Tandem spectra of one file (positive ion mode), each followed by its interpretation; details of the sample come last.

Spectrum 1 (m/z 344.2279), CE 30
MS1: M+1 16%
m=87.045;h=2
m=89.060;h=100 C4H9O2+ (piece *CCOCCO)
m=133.086;h=70 C6H13O3+ (piece *CCOCCOCCO)
m=144.102;h=2
m=177.112;h=23 C8H17O4+ (piece *CCOCCOCCOCCO)
m=177.128;h=3
m=221.138;h=5
m=239.149;h=6 C10H23O6+ (piece *OCCOCCOCCOCCOCCO)
m=283.176;h=5 C12H27O7+ (piece *OCCOCCOCCOCCOCCOCCO)
m=327.201;h=94 C14H31O8+ loss of NH3
C14H30O8, seen as [M+NH4]+; assigned to heptaethylene glycol, OCCOCCOCCOCCOCCOCCOCCO. tR 113 s.
Structure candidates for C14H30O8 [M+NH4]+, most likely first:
- 0.95 heptaethylene glycol, OCCOCCOCCOCCOCCOCCOCCO
- 0.05 other

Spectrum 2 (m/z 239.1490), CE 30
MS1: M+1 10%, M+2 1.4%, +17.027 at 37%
m=87.045;h=1
m=89.060;h=100 C4H9O2+
m=133.086;h=47 C6H13O3+
m=144.081;h=5
m=151.097;h=4 C6H15O4+ loss of C4H8O2
m=177.112;h=6 C8H17O4+ loss of C2H6O2
m=195.123;h=3
m=239.149;h=17 C10H23O6+ precursor
Composition C10H23O6+; not identified further. Likely class: Organooxygen compounds. tR 113 s.

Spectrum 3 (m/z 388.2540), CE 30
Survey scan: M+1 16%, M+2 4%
m=85.029;h=9 C4H5O2+
m=89.060;h=100 C4H9O2+ (piece *CCOCCO)
m=105.070;h=13 C8H9+
m=106.073;h=7
m=133.086;h=72 C6H13O3+ (piece *CCOCCOCCO)
m=177.112;h=26 C8H17O4+ (piece *CCOCCOCCOCCO)
m=221.139;h=5
m=283.176;h=5 C12H27O7+ (piece *OCCOCCOCCOCCOCCOCCO)
m=327.202;h=5 C14H31O8+ (piece *OCCOCCOCCOCCOCCOCCOCCO)
m=371.228;h=74 C16H35O9+ loss of NH3
C16H34O9, seen as [M+NH4]+; assigned to Octaethylene glycol, OCCOCCOCCOCCOCCOCCOCCOCCO. Likely class: Organooxygen compounds. tR 114 s.
Structure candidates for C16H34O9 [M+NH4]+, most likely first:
- 0.91 Octaethylene glycol, OCCOCCOCCOCCOCCOCCOCCOCCO
- 0.09 other

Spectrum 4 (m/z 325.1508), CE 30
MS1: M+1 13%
m=70.065;h=24 C4H8N+
m=116.071;h=18 C5H10NO2+
m=158.081;h=7 C7H12NO3+
m=168.077;h=6 C7H10N3O2+
m=220.108;h=83 C11H14N3O2+
m=247.120;h=8 C12H15N4O2+ loss of C2H6O3
m=248.103;h=10 C12H14N3O3+ loss of C2H7NO2
m=265.130;h=18 C12H17N4O3+ loss of C2H4O2
m=307.138;h=39
m=325.151;h=100 C14H21N4O5+ precursor
Likely formula C14H20N4O5 ([M+H]+, ion C14H21N4O5+). Likely class: Carboxylic acids and derivatives. tR 107 s.

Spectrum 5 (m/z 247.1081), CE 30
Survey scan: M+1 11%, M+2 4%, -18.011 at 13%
m=99.052;h=2
m=168.081;h=2
m=169.065;h=2
m=186.092;h=2
m=201.103;h=2
m=211.087;h=3
m=229.097;h=100 C13H13N2O2+ loss of H2O
m=247.108;h=26 C13H15N2O3+ precursor
Composition C13H15N2O3+; not identified further. tR 110 s.

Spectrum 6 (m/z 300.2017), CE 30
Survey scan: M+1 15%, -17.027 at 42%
m=87.044;h=2
m=89.060;h=96 C4H9O2+ (piece *CCOCCO)
m=133.086;h=52 C6H13O3+ (piece *CCOCCOCCO)
m=177.112;h=23
m=189.066;h=2
m=195.123;h=5 C8H19O5+ (piece *OCCOCCOCCOCCO)
m=221.139;h=2
m=239.149;h=4
m=282.279;h=2
m=283.175;h=100 C12H27O7+ loss of NH3
C12H26O7, seen as [M+NH4]+; assigned to Hexaethylene glycol, OCCOCCOCCOCCOCCOCCO. Likely class: Organooxygen compounds. tR 113 s.
Structure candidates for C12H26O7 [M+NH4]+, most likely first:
- 0.94 Hexaethylene glycol, OCCOCCOCCOCCOCCOCCO
- 0.06 other

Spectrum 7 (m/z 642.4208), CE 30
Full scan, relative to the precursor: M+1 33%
m=86.097;h=12
m=151.075;h=100 C9H11O2+
m=175.075;h=17 C11H11O2+
m=217.086;h=10 C13H13O3+
m=247.098;h=6 C14H15O4+
m=291.086;h=18 C15H15O6+
m=314.171;h=10
m=315.174;h=9
m=413.340;h=7
m=431.353;h=32 C28H47O3+
Likely formula C34H56O10 ([M+NH4]+, ion C34H60NO10+). tR 115 s.

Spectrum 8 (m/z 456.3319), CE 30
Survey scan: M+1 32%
m=60.081;h=9 C3H10N+
m=67.054;h=2 C5H7+
m=81.071;h=3 C6H9+
m=85.029;h=35 C4H5O2+
m=121.101;h=6 C9H13+
m=135.117;h=3 C10H15+
m=144.102;h=3 C7H14NO2+
m=277.217;h=5 C18H29O2+
m=379.248;h=4 C22H35O5+ loss of C3H11NO
m=456.332;h=100 C25H46NO6+ precursor
[M+H]+ of CAR 18:2;O2, C25H45NO6 (rule-based lipid annotation). Only the carbons, unsaturation and extra oxygens of the chain are known. tR 110 s.

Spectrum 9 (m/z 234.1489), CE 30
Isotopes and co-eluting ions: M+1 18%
m=59.049;h=4 C3H7O+
m=73.028;h=5 C3H5O2+
m=148.076;h=11 C9H10NO+ loss of C5H10O
m=176.107;h=12 C11H14NO+ loss of C3H6O
m=188.091;h=2
m=188.108;h=2 C12H14NO+ loss of C2H6O
m=192.104;h=2
m=192.138;h=15 C12H18NO+ loss of C2H2O
m=216.138;h=16 C14H18NO+ loss of H2O
m=234.149;h=100 C14H20NO2+ precursor
Composition C14H20NO2+; not identified further. tR 110 s.

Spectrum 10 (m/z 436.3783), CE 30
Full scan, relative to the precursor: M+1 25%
m=95.086;h=8 C7H11+
m=107.086;h=10 C8H11+
m=109.101;h=8 C8H13+
m=147.117;h=9 C11H15+
m=159.117;h=7 C12H15+
m=257.226;h=9
m=271.242;h=7
m=365.321;h=26 C27H41+ loss of H9NO3
m=383.331;h=100 C27H43O+ loss of 2 H2O + NH3
m=436.372;h=7
Composition C27H50NO3+; not identified further. tR 110 s.

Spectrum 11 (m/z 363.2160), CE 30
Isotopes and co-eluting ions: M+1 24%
m=97.065;h=9 C6H9O+
m=121.065;h=27 C8H9O+
m=123.081;h=14 C8H11O+
m=145.102;h=7 C11H13+
m=281.190;h=17 C20H25O+ loss of CH6O4
m=299.202;h=10
m=309.185;h=32 C21H25O2+ loss of 3 H2O
m=327.195;h=16 C21H27O3+ loss of 2 H2O
m=345.207;h=28 C21H29O4+ loss of H2O
m=363.218;h=100 C21H31O5+ precursor
Likely formula C21H30O5 ([M+H]+, ion C21H31O5+). tR 107 s.
Structure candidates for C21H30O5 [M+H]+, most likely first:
- 0.13 Hydrocortisone, CC12CCC(=O)C=C1CCC1C2C(O)CC2(C)C1CCC2(O)C(=O)CO
- 0.07 6-Hydroxycorticosterone, CC12CCC(=O)C=C1C(O)CC1C2C(O)CC2(C)C(C(=O)CO)CCC12
- 0.06 CC12CCC(=O)C=C1CCC1C2C(O)CC2(C=O)C(C(O)CO)CCC12
- 0.05 CC12CCC(=O)C=C1CCC1C2C(O)CC2(C)C(C(=O)C(O)O)CCC12
- 0.69 other

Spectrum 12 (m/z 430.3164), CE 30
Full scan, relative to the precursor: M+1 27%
m=60.081;h=8 C3H10N+
m=85.029;h=42 C4H5O2+
m=95.086;h=2 C7H11+
m=121.101;h=2 C9H13+
m=144.102;h=2 C7H14NO2+
m=269.080;h=2
m=287.222;h=7 C16H31O4+
m=353.233;h=2 C20H33O5+ loss of C3H11NO
m=412.292;h=4
m=430.316;h=100 C23H44NO6+ precursor
Lipid: CAR 16:1;O2 (C23H43NO6, [M+H]+). Only the carbons, unsaturation and extra oxygens of the chain are known. tR 112 s.

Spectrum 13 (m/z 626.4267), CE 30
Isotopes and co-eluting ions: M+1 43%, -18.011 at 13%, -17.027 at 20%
m=137.060;h=7 C8H9O2+
m=151.075;h=100 C9H11O2+
m=175.076;h=15 C11H11O2+
m=177.091;h=29 C11H13O2+
m=191.107;h=37 C12H15O2+
m=205.123;h=8 C13H17O2+
m=217.086;h=9 C13H13O3+
m=291.087;h=12 C15H15O6+
m=415.318;h=13
m=415.363;h=8
Likely formula C34H56O9 ([M+NH4]+, ion C34H60NO9+). tR 108 s.

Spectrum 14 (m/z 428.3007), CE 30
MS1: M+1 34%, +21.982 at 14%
m=60.081;h=10 C3H10N+
m=81.070;h=4 C6H9+
m=85.029;h=33 C4H5O2+
m=121.101;h=6 C9H13+
m=133.101;h=3 C10H13+
m=137.096;h=4 C9H13O+
m=208.266;h=3
m=249.185;h=7 C16H25O2+
m=351.216;h=5 C20H31O5+ loss of C3H11NO
m=428.301;h=100 C23H42NO6+ precursor
Fragments are those of a acylcarnitine. Mass fits CAR 16:2;O2, C23H41NO6, as [M+H]+. tR 114 s.

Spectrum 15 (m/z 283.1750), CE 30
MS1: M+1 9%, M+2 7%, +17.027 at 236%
m=87.045;h=2 C4H7O2+
m=89.060;h=100 C4H9O2+ (piece *CCOCCO)
m=133.086;h=50 C6H13O3+ (piece *CCOCCOCCO)
m=177.112;h=12 C8H17O4+ (piece *CCOCCOCCOCCO)
m=195.123;h=3 C8H19O5+ (piece *OCCOCCOCCOCCO)
m=239.149;h=3 C10H23O6+ loss of C2H4O
m=283.175;h=15 C12H27O7+ precursor
C12H26O7, seen as [M+H]+. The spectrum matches Hexaethylene glycol, OCCOCCOCCOCCOCCOCCO (MSI level 2). tR 114 s.

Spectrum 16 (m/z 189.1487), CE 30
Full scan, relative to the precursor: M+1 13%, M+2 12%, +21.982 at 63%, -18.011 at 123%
m=67.054;h=16 C5H7+
m=71.049;h=100 C4H7O+
m=79.054;h=14 C6H7+
m=81.070;h=17 C6H9+
m=85.065;h=22 C5H9O+
m=93.070;h=19 C7H9+ loss of C3H12O3
m=107.085;h=18 C8H11+ loss of C2H10O3
m=135.117;h=27 C10H15+ loss of 3 H2O
m=153.128;h=12 C10H17O+ loss of 2 H2O
m=171.138;h=55 C10H19O2+ loss of H2O
Likely formula C10H20O3 ([M+H]+, ion C10H21O3+). tR 103 s.
Structure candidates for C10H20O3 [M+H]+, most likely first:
- 0.06 10-Hydroxydecanoic acid, O=C(O)CCCCCCCCCO
- 0.04 2,6-Dimethyl-7-octene-2,3,6-triol, C=CC(C)(O)CCC(O)C(C)(C)O
- 0.90 other

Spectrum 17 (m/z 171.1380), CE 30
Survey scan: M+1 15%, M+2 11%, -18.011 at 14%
m=67.054;h=17 C5H7+
m=69.070;h=13 C5H9+
m=71.049;h=100 C4H7O+
m=72.045;h=10
m=79.055;h=10 C6H7+ loss of C4H12O2
m=85.065;h=17 C5H9O+ loss of C5H10O
m=93.070;h=14 C7H9+ loss of C3H10O2
m=107.086;h=14 C8H11+ loss of C2H8O2
m=135.117;h=16 C10H15+ loss of 2 H2O
m=171.138;h=26 C10H19O2+ precursor
Composition C10H19O2+; not identified further. tR 102 s.

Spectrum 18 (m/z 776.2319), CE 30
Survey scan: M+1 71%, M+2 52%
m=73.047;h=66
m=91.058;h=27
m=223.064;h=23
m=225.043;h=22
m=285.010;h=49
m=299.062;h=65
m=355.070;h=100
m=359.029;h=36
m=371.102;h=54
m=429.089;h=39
Not annotated. tR 107 s.

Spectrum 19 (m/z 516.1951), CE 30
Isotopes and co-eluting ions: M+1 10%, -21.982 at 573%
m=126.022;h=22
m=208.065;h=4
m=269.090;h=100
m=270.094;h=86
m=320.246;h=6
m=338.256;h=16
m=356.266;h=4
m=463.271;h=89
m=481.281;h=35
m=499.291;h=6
No confident match or formula. tR 112 s.

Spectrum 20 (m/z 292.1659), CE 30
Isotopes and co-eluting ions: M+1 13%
m=169.085;h=2
m=177.055;h=4
m=201.103;h=2
m=211.087;h=1
m=229.098;h=100 C13H13N2O2+ loss of C2H9NO
m=247.108;h=96 C13H15N2O3+ loss of C2H7N
m=247.150;h=2
m=248.112;h=2
Ion formula probably C15H22N3O3+. tR 112 s.

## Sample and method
Mass spectrometer: Thermo Q Exactive HF hybrid Orbitrap
Run type: pooled QC
This injection: material: Feces; chromatography: HILIC; XBridge BEH Amide (100 x 2.1mm,2.5um)
Project: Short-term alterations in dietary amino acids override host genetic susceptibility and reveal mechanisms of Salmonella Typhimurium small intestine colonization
